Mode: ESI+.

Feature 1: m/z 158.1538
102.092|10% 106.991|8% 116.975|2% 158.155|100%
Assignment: C9H20NO+; most likely C9H19NO as [M+H]+. No structure assigned. (p = 0.92). Eluted at 5.7 min.
Fragment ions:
- 158.155: C9H20NO+ precursor
- 102.092: C5H12NO+ (C4H8 lost)

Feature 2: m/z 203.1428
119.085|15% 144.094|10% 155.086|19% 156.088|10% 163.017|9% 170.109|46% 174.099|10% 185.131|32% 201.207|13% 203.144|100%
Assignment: The ion is C14H19O+. (p = 0.94). Eluted at 7.2 min.
Fragment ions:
- 203.144: C14H19O+ precursor
- 185.131: C14H17+ (H2O lost)
- 155.086: C12H11+ (C2H8O lost)
- 119.085: C9H11+ (C5H8O lost)

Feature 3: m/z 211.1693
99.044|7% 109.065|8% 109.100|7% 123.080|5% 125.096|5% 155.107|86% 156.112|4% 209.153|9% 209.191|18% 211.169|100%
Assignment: The ion is C13H23O2+. (p = 0.91). Eluted at 7.5 min.
Fragment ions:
- 211.169: C13H23O2+ precursor
- 155.107: C9H15O2+ (C4H8 lost)
- 125.096: C8H13O+ (C5H10O lost)
- 123.080: C8H11O+ (C5H12O lost)
- 109.100: C8H13+
- 109.065: C7H9O+
- 99.044: C5H7O2+

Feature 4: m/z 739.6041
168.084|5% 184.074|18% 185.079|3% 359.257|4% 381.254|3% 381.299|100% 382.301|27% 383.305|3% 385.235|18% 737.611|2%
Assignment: The ion is C42H84NaO8+. (p = 0.96). Eluted at 9.9 min.

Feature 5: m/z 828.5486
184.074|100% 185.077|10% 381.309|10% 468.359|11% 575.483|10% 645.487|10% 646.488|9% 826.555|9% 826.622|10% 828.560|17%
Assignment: The ion is C46H80NNaO8P+. Another ion of the same compound would help confirm this. (p = 0.96). Eluted at 9.9 min.

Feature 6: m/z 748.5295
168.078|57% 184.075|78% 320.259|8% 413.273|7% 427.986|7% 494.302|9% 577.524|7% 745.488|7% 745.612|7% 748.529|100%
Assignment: Best ion formula, uncertain: C43H75NO7P+. (p = 0.75). Eluted at 10.7 min.
Fragment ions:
- 748.529: C43H75NO7P+ precursor
- 494.302: C27H45NO5P+
- 320.259: C20H34NO2+
- 168.078: C5H15NO3P+

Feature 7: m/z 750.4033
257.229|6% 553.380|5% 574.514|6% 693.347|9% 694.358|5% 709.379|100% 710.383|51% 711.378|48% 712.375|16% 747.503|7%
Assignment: The ion is best explained as C42H50F2N9O2+. Eluted at 11.5 min.
Fragment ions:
- 709.379: C40H47F2N8O2+ (C2H3N lost)
- 693.347: C39H43F2N8O2+ (C3H7N lost)
- 257.229: C16H30FO+

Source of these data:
Source: Tunicata
MS platform: Bruker Maxis qTOF
Study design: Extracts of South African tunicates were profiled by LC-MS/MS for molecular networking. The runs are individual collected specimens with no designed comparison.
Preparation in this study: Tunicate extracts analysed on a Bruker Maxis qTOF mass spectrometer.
Sample metadata: method: Bruker Maxis qTOF; setting: South Africa marine collection; material: tunicate extract
Dataset: South African Tunicate Collection
